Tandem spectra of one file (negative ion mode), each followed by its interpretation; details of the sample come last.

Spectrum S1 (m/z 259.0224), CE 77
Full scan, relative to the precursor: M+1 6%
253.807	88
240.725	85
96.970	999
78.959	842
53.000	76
Ion C6H12O9P-, likely [M-H]- of C6H13O9P; structure open. Estimated probability 0.97. Retention 13.5 min.
Fragment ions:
78.959: O3P-
96.970: H2O4P-

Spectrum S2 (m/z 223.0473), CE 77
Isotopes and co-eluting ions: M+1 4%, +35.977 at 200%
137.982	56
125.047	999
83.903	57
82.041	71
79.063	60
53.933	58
Ion formula probably C8H7N4O4-. Estimated probability 0.51. Retention 13.5 min.
Fragment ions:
82.041: C3H4N3-
125.047: C4H5N4O- loss of C4H2O3
Candidates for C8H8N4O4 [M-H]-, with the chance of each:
2-(4,7-dioxo-3,5,6,8-tetrahydropteridin-6-yl)acetic acid, O=C(O)CC1Nc2c(nc[nH]c2=O)NC1=O (0.20)
none of these (0.80)

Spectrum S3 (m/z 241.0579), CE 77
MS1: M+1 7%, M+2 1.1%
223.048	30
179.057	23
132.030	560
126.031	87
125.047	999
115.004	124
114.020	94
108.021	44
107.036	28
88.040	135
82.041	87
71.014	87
Ion C8H9N4O5-, likely [M-H]- of C8H10N4O5; structure open. Estimated probability 0.99. Retention 13.5 min.
Fragment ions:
71.014: C3H3O2-
82.041: C3H4N3-
88.040: C3H6NO2-
108.021: C4H2N3O-
114.020: C4H4NO3-
115.004: C4H3O4-
125.047: C4H5N4O-
126.031: C4H4N3O2-
132.030: C4H6NO4-
Candidates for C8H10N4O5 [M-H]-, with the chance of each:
2-[[2-(1,2,4-triazol-1-yl)acetyl]amino]butanedioic acid, O=C(O)CC(NC(=O)Cn1cncn1)C(=O)O (0.38)
2-[[2-(triazol-1-yl)acetyl]amino]butanedioic acid, O=C(O)CC(NC(=O)Cn1ccnn1)C(=O)O (0.04)
none of these (0.58)

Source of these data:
Sample origin: Escherichia coli
Mass spectrometer: Thermo Orbitrap Exploris 240
Preparation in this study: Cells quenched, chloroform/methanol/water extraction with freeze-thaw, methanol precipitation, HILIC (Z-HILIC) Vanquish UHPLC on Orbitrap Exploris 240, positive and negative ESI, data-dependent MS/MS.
Material: bacterial cell pellet
Strain: clinical isolate
Time: 4 h
Dose: 4x MIC
Data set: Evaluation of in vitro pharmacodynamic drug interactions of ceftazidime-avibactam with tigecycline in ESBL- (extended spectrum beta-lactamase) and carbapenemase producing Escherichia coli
